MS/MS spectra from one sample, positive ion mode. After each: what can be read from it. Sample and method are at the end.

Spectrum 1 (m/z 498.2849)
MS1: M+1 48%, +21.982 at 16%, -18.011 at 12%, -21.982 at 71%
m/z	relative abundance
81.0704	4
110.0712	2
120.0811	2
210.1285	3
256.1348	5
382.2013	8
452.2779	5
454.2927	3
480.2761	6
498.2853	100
Ion formula C29H40NO6+; adduct and structure open. Confidence 0.99. Observed at 609 s. Energy setting: 32.
Peak formulas, by exact mass: 81.0704 C6H9+ | 120.0811 C8H10N+ | 210.1285 C15H16N+ | 382.2013 C23H28NO4+ (C6H12O2 lost) | 480.2761 C29H38NO5+ (H2O lost) | 498.2853 precursor

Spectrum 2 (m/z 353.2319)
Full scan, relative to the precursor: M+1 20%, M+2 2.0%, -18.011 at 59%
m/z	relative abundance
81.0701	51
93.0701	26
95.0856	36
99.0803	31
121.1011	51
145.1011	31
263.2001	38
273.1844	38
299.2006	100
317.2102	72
Ion formula C20H33O5+; adduct and structure open. Confidence 1.00. Observed at 611 s. Energy setting: 32.
Peak formulas, by exact mass: 81.0701 C6H9+ | 93.0701 C7H9+ | 95.0856 C7H11+ | 99.0803 C6H11O+ | 121.1011 C9H13+ | 145.1011 C11H13+ | 263.2001 C17H27O2+ (C3H6O3 lost) | 273.1844 C18H25O2+ (C2H8O3 lost) | 299.2006 C20H27O2+ (3 H2O lost)

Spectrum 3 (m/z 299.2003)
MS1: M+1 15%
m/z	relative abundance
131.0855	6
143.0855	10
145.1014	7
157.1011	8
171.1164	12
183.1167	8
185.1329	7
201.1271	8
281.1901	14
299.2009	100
Ion formula C20H27O2+; adduct and structure open. Confidence 1.00. Observed at 611 s. Energy setting: 32.
Peak formulas, by exact mass: 131.0855 C10H11+ (C10H16O2 lost) | 143.0855 C11H11+ (C9H16O2 lost) | 145.1014 C11H13+ (C9H14O2 lost) | 157.1011 C12H13+ (C8H14O2 lost) | 171.1164 C13H15+ (C7H12O2 lost) | 183.1167 C14H15+ (C6H12O2 lost) | 185.1329 C14H17+ (C6H10O2 lost) | 201.1271 C14H17O+ (C6H10O lost) | 281.1901 C20H25O+ (H2O lost) | 299.2009 precursor

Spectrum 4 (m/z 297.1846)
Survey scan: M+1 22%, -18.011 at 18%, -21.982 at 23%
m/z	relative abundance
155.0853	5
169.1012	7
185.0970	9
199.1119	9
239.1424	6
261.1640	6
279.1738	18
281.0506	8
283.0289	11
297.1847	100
Ion formula C20H25O2+; adduct and structure open. Confidence 1.00. Observed at 611 s. Energy setting: 32.
Peak formulas, by exact mass: 155.0853 C12H11+ (C8H14O2 lost) | 169.1012 C13H13+ (C7H12O2 lost) | 185.0970 C13H13O+ (C7H12O lost) | 199.1119 C14H15O+ (C6H10O lost) | 239.1424 C17H19O+ (C3H6O lost) | 261.1640 C20H21+ (2 H2O lost) | 279.1738 C20H23O+ (H2O lost) | 297.1847 precursor

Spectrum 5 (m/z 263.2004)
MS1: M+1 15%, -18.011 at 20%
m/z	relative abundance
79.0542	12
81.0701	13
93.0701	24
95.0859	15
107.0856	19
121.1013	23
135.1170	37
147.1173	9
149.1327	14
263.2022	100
Ion formula C17H27O2+; adduct and structure open. Confidence 1.00. Observed at 612 s. Energy setting: 32.
Peak formulas, by exact mass: 79.0542 C6H7+ (C11H20O2 lost) | 81.0701 C6H9+ (C11H18O2 lost) | 93.0701 C7H9+ (C10H18O2 lost) | 95.0859 C7H11+ (C10H16O2 lost) | 107.0856 C8H11+ (C9H16O2 lost) | 121.1013 C9H13+ (C8H14O2 lost) | 135.1170 C10H15+ (C7H12O2 lost) | 147.1173 C11H15+ (C6H12O2 lost) | 149.1327 C11H17+ (C6H10O2 lost) | 263.2022 precursor

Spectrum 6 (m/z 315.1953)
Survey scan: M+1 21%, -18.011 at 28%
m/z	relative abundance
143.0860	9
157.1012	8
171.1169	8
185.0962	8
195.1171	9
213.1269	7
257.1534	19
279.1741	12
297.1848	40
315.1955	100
Ion formula C20H27O3+; adduct and structure open. Confidence 1.00. Observed at 612 s. Energy setting: 32.
Peak formulas, by exact mass: 143.0860 C11H11+ (C9H16O3 lost) | 157.1012 C12H13+ (C8H14O3 lost) | 171.1169 C13H15+ (C7H12O3 lost) | 185.0962 C13H13O+ (C7H14O2 lost) | 195.1171 C15H15+ (C5H12O3 lost) | 213.1269 C15H17O+ (C5H10O2 lost) | 257.1534 C17H21O2+ (C3H6O lost) | 279.1741 C20H23O+ (2 H2O lost) | 297.1848 C20H25O2+ (H2O lost) | 315.1955 precursor

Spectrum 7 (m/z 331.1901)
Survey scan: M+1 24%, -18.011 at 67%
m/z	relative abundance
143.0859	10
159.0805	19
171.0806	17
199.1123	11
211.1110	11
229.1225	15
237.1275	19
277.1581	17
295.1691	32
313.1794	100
No annotation. Observed at 612 s. Energy setting: 32.

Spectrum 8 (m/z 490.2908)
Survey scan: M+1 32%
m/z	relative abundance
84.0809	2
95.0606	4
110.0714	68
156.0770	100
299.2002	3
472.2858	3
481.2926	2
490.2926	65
Level 3: related to the [M+H]+ ion of His-CA, CC(CCC(=O)NC(Cc1c[nH]cn1)C(=O)O)C1CCC2C3C(O)CC4CC(O)CCC4(C)C3CC(O)C12C, with -C4H8 (-56.0626 Da). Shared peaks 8, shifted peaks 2. Likely C26H39N3O6, observed as [M+H]+. The formula is firmer than the structure. Observed at 613 s. Energy setting: 32.
Peak formulas, by exact mass: 95.0606 C5H7N2+ | 110.0714 C5H8N3+ | 156.0770 C6H10N3O2+ | 490.2926 precursor

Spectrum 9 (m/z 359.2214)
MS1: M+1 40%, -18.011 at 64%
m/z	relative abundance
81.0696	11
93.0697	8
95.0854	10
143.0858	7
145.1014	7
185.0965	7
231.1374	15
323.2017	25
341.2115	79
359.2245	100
Unknown. Observed at 613 s. Energy setting: 32.

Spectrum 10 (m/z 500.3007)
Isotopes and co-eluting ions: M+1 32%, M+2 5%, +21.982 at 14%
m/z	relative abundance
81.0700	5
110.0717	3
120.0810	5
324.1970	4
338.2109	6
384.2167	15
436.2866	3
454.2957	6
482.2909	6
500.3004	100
Ion formula C29H42NO6+; adduct and structure open. Confidence 0.99. Observed at 614 s. Energy setting: 32.
Peak formulas, by exact mass: 81.0700 C6H9+ | 120.0810 C8H10N+ | 324.1970 C21H26NO2+ (C8H16O4 lost) | 338.2109 C22H28NO2+ (C7H14O4 lost) | 384.2167 C23H30NO4+ (C6H12O2 lost) | 436.2866 C28H38NO3+ (CH2O2 + H2O lost) | 454.2957 C28H40NO4+ (CH2O2 lost) | 482.2909 C29H40NO5+ (H2O lost) | 500.3004 precursor

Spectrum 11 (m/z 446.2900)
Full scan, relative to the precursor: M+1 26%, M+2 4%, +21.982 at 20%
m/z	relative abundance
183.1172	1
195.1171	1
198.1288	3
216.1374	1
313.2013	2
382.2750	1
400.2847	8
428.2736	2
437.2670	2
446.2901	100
Ion formula C26H40NO5+; adduct and structure open. Confidence 0.93. Observed at 615 s. Energy setting: 32.
Peak formulas, by exact mass: 183.1172 C14H15+ | 195.1171 C15H15+ | 198.1288 C14H16N+ | 313.2013 C17H29O5+ (C9H11N lost) | 382.2750 C25H36NO2+ (CH2O2 + H2O lost) | 400.2847 C25H38NO3+ (CH2O2 lost) | 446.2901 precursor

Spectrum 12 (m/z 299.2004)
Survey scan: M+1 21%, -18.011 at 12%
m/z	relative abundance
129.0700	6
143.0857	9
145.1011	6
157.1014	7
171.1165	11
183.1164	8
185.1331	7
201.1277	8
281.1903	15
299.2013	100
Ion formula C20H27O2+; adduct and structure open. Confidence 1.00. Observed at 616 s. Energy setting: 32.
Peak formulas, by exact mass: 129.0700 C10H9+ (C10H18O2 lost) | 143.0857 C11H11+ (C9H16O2 lost) | 145.1011 C11H13+ (C9H14O2 lost) | 157.1014 C12H13+ (C8H14O2 lost) | 171.1165 C13H15+ (C7H12O2 lost) | 183.1164 C14H15+ (C6H12O2 lost) | 185.1331 C14H17+ (C6H10O2 lost) | 201.1277 C14H17O+ (C6H10O lost) | 281.1903 C20H25O+ (H2O lost) | 299.2013 precursor

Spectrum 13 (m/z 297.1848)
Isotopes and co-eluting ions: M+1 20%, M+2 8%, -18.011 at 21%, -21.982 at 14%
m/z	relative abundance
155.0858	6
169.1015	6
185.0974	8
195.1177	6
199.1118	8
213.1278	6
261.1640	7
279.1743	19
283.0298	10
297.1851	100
Ion formula C20H25O2+; adduct and structure open. Confidence 1.00. Observed at 616 s. Energy setting: 32.
Peak formulas, by exact mass: 155.0858 C12H11+ (C8H14O2 lost) | 169.1015 C13H13+ (C7H12O2 lost) | 195.1177 C15H15+ (C5H10O2 lost) | 199.1118 C14H15O+ (C6H10O lost) | 213.1278 C15H17O+ (C5H8O lost) | 261.1640 C20H21+ (2 H2O lost) | 279.1743 C20H23O+ (H2O lost) | 297.1851 precursor

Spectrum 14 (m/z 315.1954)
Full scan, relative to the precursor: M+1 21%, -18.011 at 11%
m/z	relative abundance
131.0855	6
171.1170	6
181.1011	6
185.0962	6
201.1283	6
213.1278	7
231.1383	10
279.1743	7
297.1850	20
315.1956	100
Ion formula C20H27O3+; adduct and structure open. Confidence 1.00. Observed at 617 s. Energy setting: 32.
Peak formulas, by exact mass: 131.0855 C10H11+ (C10H16O3 lost) | 171.1170 C13H15+ (C7H12O3 lost) | 181.1011 C14H13+ (C6H14O3 lost) | 185.0962 C13H13O+ (C7H14O2 lost) | 201.1283 C14H17O+ (C6H10O2 lost) | 213.1278 C15H17O+ (C5H10O2 lost) | 231.1383 C15H19O2+ (C5H8O lost) | 279.1743 C20H23O+ (2 H2O lost) | 297.1850 C20H25O2+ (H2O lost) | 315.1956 precursor

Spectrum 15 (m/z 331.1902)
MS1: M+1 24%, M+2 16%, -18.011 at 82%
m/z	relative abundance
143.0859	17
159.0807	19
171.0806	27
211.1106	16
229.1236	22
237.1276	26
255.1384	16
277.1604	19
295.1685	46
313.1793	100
Ion formula C20H27O4+; adduct and structure open. Confidence 1.00. Observed at 617 s. Energy setting: 32.
Peak formulas, by exact mass: 143.0859 C11H11+ (C9H16O4 lost) | 159.0807 C11H11O+ (C9H16O3 lost) | 171.0806 C12H11O+ (C8H16O3 lost) | 237.1276 C17H17O+ (C3H10O3 lost) | 255.1384 C17H19O2+ (C3H8O2 lost) | 295.1685 C20H23O2+ (2 H2O lost) | 313.1793 C20H25O3+ (H2O lost)

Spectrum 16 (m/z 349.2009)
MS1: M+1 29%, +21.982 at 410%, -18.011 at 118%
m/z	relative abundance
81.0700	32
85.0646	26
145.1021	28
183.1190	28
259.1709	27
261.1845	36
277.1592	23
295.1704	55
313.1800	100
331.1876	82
Ion formula C20H29O5+; adduct and structure open. Confidence 1.00. Observed at 617 s. Energy setting: 32.
Peak formulas, by exact mass: 81.0700 C6H9+ | 85.0646 C5H9O+ | 145.1021 C11H13+ | 261.1845 C17H25O2+ (C3H4O3 lost) | 277.1592 C20H21O+ (H8O4 lost) | 295.1704 C20H23O2+ (3 H2O lost) | 313.1800 C20H25O3+ (2 H2O lost)

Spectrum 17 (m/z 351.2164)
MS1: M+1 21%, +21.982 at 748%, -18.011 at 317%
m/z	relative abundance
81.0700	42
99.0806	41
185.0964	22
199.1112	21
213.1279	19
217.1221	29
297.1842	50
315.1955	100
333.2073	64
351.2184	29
Likely formula C20H30O5 ([M+H]+, ion C20H31O5+). Confidence 0.74. Observed at 618 s. Energy setting: 32.
Peak formulas, by exact mass: 81.0700 C6H9+ | 99.0806 C6H11O+ | 185.0964 C13H13O+ (C7H18O4 lost) | 217.1221 C14H17O2+ (C6H14O3 lost) | 297.1842 C20H25O2+ (3 H2O lost) | 315.1955 C20H27O3+ (2 H2O lost) | 333.2073 C20H29O4+ (H2O lost) | 351.2184 precursor

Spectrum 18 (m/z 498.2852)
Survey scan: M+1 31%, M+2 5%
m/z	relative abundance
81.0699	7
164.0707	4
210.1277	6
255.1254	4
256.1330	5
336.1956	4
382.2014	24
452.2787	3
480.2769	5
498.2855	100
Ion formula C29H40NO6+; adduct and structure open. Confidence 0.98. Observed at 618 s. Energy setting: 32.
Peak formulas, by exact mass: 81.0699 C6H9+ | 164.0707 C9H10NO2+ | 210.1277 C15H16N+ | 255.1254 C16H17NO2+• | 256.1330 C16H18NO2+ | 336.1956 C22H26NO2+ (C7H14O4 lost) | 382.2014 C23H28NO4+ (C6H12O2 lost) | 452.2787 C28H38NO4+ (CH2O2 lost) | 498.2855 precursor

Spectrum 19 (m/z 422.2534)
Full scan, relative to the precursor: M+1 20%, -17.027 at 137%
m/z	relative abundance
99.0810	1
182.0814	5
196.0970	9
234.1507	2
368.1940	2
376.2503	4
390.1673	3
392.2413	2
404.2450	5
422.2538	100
Ion formula C23H36NO6+; adduct and structure open. Confidence 0.98. Observed at 619 s. Energy setting: 32.
Peak formulas, by exact mass: 99.0810 C6H11O+ | 182.0814 C9H12NO3+ | 196.0970 C10H14NO3+ | 404.2450 C23H34NO5+ (H2O lost) | 422.2538 precursor

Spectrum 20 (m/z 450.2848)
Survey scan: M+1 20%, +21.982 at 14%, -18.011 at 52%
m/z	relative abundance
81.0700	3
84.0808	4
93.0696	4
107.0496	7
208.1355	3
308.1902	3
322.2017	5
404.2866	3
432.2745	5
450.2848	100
Tentative composition C25H40NO6+. Confidence 0.82. Observed at 619 s. Energy setting: 32.
Peak formulas, by exact mass: 81.0700 C6H9+ | 84.0808 C5H10N+ | 93.0696 C7H9+ | 107.0496 C7H7O+ | 322.2017 C18H28NO4+ (C7H12O2 lost) | 432.2745 C25H38NO5+ (H2O lost) | 450.2848 precursor

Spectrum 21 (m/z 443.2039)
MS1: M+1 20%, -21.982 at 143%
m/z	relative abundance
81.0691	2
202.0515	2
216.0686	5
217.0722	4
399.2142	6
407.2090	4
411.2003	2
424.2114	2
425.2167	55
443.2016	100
Not annotated. Observed at 619 s. Energy setting: 32.

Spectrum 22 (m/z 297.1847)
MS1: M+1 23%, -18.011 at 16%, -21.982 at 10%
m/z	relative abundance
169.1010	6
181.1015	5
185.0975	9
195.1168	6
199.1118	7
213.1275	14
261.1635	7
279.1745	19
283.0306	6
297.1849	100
Ion formula C20H25O2+; adduct and structure open. Confidence 1.00. Observed at 620 s. Energy setting: 32.
Peak formulas, by exact mass: 169.1010 C13H13+ (C7H12O2 lost) | 181.1015 C14H13+ (C6H12O2 lost) | 195.1168 C15H15+ (C5H10O2 lost) | 199.1118 C14H15O+ (C6H10O lost) | 213.1275 C15H17O+ (C5H8O lost) | 261.1635 C20H21+ (2 H2O lost) | 279.1745 C20H23O+ (H2O lost) | 297.1849 precursor

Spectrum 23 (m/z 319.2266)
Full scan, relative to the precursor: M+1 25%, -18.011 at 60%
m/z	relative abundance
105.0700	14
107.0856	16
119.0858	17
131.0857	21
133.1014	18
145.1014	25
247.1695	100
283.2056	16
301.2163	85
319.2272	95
Ion formula C20H31O3+; adduct and structure open. Confidence 1.00. Observed at 620 s. Energy setting: 32.
Peak formulas, by exact mass: 105.0700 C8H9+ | 107.0856 C8H11+ | 119.0858 C9H11+ | 131.0857 C10H11+ (C10H20O3 lost) | 133.1014 C10H13+ (C10H18O3 lost) | 145.1014 C11H13+ (C9H18O3 lost) | 247.1695 C16H23O2+ (C4H8O lost) | 283.2056 C20H27O+ (2 H2O lost) | 301.2163 C20H29O2+ (H2O lost) | 319.2272 precursor

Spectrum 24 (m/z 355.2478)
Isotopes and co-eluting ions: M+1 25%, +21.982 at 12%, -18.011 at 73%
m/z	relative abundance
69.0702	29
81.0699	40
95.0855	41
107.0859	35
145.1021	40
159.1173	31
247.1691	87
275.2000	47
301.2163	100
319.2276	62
Ion formula C20H35O5+; adduct and structure open. Confidence 1.00. Observed at 620 s. Energy setting: 32.
Peak formulas, by exact mass: 69.0702 C5H9+ | 81.0699 C6H9+ | 95.0855 C7H11+ | 107.0859 C8H11+ | 145.1021 C11H13+ | 159.1173 C12H15+ (C8H20O5 lost) | 275.2000 C18H27O2+ (C2H8O3 lost) | 301.2163 C20H29O2+ (3 H2O lost) | 319.2276 C20H31O3+ (2 H2O lost)
Chance of each structure for C20H34O5 [M+H]+: CC1CCC2(CO)C(C(=O)O)=CCCC2C1(C)CCC(CO)CCO: 0.06 | dinoprost, CCCCCC(O)C=CC1C(O)CC(O)C1CC=CCCCC(=O)O: 0.05 | something else: 0.89

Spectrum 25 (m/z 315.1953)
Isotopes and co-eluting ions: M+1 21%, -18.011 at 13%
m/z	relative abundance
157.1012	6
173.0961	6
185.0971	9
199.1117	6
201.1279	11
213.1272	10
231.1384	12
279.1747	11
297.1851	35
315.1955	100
Ion formula C20H27O3+; adduct and structure open. Confidence 1.00. Observed at 621 s. Energy setting: 32.
Peak formulas, by exact mass: 157.1012 C12H13+ (C8H14O3 lost) | 173.0961 C12H13O+ (C8H14O2 lost) | 185.0971 C13H13O+ (C7H14O2 lost) | 199.1117 C14H15O+ (C6H12O2 lost) | 201.1279 C14H17O+ (C6H10O2 lost) | 213.1272 C15H17O+ (C5H10O2 lost) | 231.1384 C15H19O2+ (C5H8O lost) | 279.1747 C20H23O+ (2 H2O lost) | 297.1851 C20H25O2+ (H2O lost) | 315.1955 precursor

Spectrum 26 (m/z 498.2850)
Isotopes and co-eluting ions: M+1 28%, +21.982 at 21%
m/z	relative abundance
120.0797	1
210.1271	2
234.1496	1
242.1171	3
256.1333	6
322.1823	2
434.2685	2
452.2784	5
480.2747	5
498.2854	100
Likely formula C29H39NO6 ([M+H]+, ion C29H40NO6+). Confidence 0.91. Observed at 623 s. Energy setting: 32.
Peak formulas, by exact mass: 210.1271 C15H16N+ | 234.1496 C14H20NO2+ | 242.1171 C15H16NO2+ | 256.1333 C16H18NO2+ | 434.2685 C28H36NO3+ (CH2O2 + H2O lost) | 452.2784 C28H38NO4+ (CH2O2 lost) | 480.2747 C29H38NO5+ (H2O lost) | 498.2854 precursor

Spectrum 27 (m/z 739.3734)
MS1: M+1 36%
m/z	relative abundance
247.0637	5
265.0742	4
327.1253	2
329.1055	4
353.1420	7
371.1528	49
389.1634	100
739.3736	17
Unassigned. Observed at 623 s. Energy setting: 32.

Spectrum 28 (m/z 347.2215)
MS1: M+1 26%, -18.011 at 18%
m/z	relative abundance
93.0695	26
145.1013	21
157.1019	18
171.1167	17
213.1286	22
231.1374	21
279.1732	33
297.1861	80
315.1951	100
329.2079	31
Ion formula C21H31O4+; adduct and structure open. Confidence 1.00. Observed at 623 s. Energy setting: 32.
Peak formulas, by exact mass: 93.0695 C7H9+ | 145.1013 C11H13+ | 157.1019 C12H13+ (C9H18O4 lost) | 171.1167 C13H15+ (C8H16O4 lost) | 231.1374 C15H19O2+ (C6H12O2 lost) | 297.1861 C20H25O2+ (CH6O2 lost) | 315.1951 C20H27O3+ (CH4O lost)

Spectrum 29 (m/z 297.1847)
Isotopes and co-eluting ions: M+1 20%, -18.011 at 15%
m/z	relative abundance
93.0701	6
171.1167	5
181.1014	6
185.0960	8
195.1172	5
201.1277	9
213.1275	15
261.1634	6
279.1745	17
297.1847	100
Ion formula C20H25O2+; adduct and structure open. Confidence 1.00. Co-elutes with scan 25, which gives this ion as a fragment: possibly formed in the source. Observed at 624 s. Energy setting: 32.
Peak formulas, by exact mass: 93.0701 C7H9+ | 171.1167 C13H15+ (C7H10O2 lost) | 181.1014 C14H13+ (C6H12O2 lost) | 185.0960 C13H13O+ (C7H12O lost) | 195.1172 C15H15+ (C5H10O2 lost) | 201.1277 C14H17O+ (C6H8O lost) | 213.1275 C15H17O+ (C5H8O lost) | 261.1634 C20H21+ (2 H2O lost) | 279.1745 C20H23O+ (H2O lost) | 297.1847 precursor

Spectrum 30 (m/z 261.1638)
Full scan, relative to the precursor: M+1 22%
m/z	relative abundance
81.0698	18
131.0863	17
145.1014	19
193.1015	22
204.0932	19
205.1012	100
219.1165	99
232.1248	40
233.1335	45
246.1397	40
Not annotated. Observed at 625 s. Energy setting: 32.

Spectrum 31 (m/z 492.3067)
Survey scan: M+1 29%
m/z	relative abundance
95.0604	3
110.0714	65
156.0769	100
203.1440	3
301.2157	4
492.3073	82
Likely formula C26H41N3O6 ([M+H]+, ion C26H42N3O6+). Confidence 0.80. Observed at 625 s. Energy setting: 32.
Peak formulas, by exact mass: 110.0714 C5H8N3+ | 156.0769 C6H10N3O2+ | 492.3073 precursor
Chance of each structure for C26H41N3O6 [M+H]+: CCCCCC(O)C=CC1C(O)CC(=O)C1CCCCCCC(=O)NC(Cc1cnc[nH]1)C(=O)O (in silico): 0.17 | something else: 0.83

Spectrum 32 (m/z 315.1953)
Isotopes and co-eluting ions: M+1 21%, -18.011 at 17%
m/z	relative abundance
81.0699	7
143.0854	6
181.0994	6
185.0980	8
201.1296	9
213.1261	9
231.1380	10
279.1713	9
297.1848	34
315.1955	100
Ion formula C20H27O3+; adduct and structure open. Confidence 1.00. Observed at 626 s. Energy setting: 32.
Peak formulas, by exact mass: 81.0699 C6H9+ | 143.0854 C11H11+ (C9H16O3 lost) | 231.1380 C15H19O2+ (C5H8O lost) | 297.1848 C20H25O2+ (H2O lost) | 315.1955 precursor

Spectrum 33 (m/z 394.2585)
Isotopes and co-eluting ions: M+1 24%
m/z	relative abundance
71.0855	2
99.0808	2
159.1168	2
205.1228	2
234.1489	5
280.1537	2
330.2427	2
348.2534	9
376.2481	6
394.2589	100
Ion formula C22H36NO5+; adduct and structure open. Confidence 0.99. Observed at 626 s. Energy setting: 32.
Peak formulas, by exact mass: 71.0855 C5H11+ | 99.0808 C6H11O+ | 159.1168 C12H15+ | 205.1228 C13H17O2+ (C9H19NO3 lost) | 234.1489 C14H20NO2+ (C8H16O3 lost) | 280.1537 C15H22NO4+ (C7H14O lost) | 330.2427 C21H32NO2+ (CH2O2 + H2O lost) | 348.2534 C21H34NO3+ (CH2O2 lost) | 376.2481 C22H34NO4+ (H2O lost) | 394.2589 precursor

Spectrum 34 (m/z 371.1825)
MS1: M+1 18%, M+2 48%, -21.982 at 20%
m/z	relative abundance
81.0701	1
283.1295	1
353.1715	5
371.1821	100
Likely formula C20H28O5 ([M+Na]+, ion C20H28NaO5+). Confidence 0.93. Observed at 626 s. Energy setting: 32.
Peak formulas, by exact mass: 81.0701 C6H9+ | 353.1715 C20H26NaO4+ (H2O lost) | 371.1821 precursor
Chance of each structure for C20H28O5 [M+Na]+: Isocohumulone, CC(C)=CCC(=O)C1(O)C(O)=C(C(=O)C(C)C)C(=O)C1CC=C(C)C: 0.12 | Elisapterosin A, CC1CC2C3C(C)(C)OC4(O)C(=O)C5(O)C(C)CCC1C25C(=O)C34C: 0.04 | something else: 0.84

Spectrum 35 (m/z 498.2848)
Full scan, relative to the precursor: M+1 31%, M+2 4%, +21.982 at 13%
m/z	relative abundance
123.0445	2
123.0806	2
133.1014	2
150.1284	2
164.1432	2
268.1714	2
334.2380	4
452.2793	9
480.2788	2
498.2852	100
Ion formula C29H40NO6+; adduct and structure open. Confidence 0.99. Observed at 627 s. Energy setting: 32.
Peak formulas, by exact mass: 123.0445 C7H7O2+ | 123.0806 C8H11O+ | 133.1014 C10H13+ | 150.1284 C10H16N+ | 164.1432 C11H18N+ | 334.2380 C20H32NO3+ (C9H8O3 lost) | 452.2793 C28H38NO4+ (CH2O2 lost) | 498.2852 precursor

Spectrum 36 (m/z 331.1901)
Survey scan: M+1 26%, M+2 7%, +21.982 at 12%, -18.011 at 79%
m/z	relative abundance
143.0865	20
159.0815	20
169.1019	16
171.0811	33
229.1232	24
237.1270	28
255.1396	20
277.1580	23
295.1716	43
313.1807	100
Ion formula C20H27O4+; adduct and structure open. Confidence 1.00. Observed at 627 s. Energy setting: 32.
Peak formulas, by exact mass: 143.0865 C11H11+ (C9H16O4 lost) | 159.0815 C11H11O+ (C9H16O3 lost) | 169.1019 C13H13+ (C7H14O4 lost) | 171.0811 C12H11O+ (C8H16O3 lost) | 229.1232 C15H17O2+ (C5H10O2 lost) | 237.1270 C17H17O+ (C3H10O3 lost) | 277.1580 C20H21O+ (3 H2O lost) | 313.1807 C20H25O3+ (H2O lost)

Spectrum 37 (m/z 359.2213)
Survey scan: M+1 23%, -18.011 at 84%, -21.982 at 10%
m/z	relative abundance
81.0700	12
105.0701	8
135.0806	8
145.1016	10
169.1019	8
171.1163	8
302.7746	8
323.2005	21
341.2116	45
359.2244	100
Unassigned. Observed at 628 s. Energy setting: 32.

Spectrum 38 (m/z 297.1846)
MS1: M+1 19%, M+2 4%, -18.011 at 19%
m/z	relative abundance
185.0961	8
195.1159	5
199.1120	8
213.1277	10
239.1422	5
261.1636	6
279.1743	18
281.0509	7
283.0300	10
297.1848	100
Ion formula C20H25O2+; adduct and structure open. Confidence 1.00. Observed at 629 s. Energy setting: 32.
Peak formulas, by exact mass: 185.0961 C13H13O+ (C7H12O lost) | 199.1120 C14H15O+ (C6H10O lost) | 213.1277 C15H17O+ (C5H8O lost) | 261.1636 C20H21+ (2 H2O lost) | 279.1743 C20H23O+ (H2O lost) | 297.1848 precursor

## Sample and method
Sample origin: Homo sapiens
Instrument: Thermo Q Exactive HF-X Orbitrap
Study design: Pilot study testing the feasibility of untargeted metabolomics on human seminal plasma from a cohort on environmental effects on sperm and development. Samples are grouped by semen quality and live birth outcome, alongside NIST plasma reference material and pooled QC samples.
Sample: clinical group: low semen quality; material: seminal plasma; birth outcome: Not-live birth; chromatography: Reversed phase; Acquity UPLC HSS T3 C18 (100 x 2.1mm, 1.8um)
Data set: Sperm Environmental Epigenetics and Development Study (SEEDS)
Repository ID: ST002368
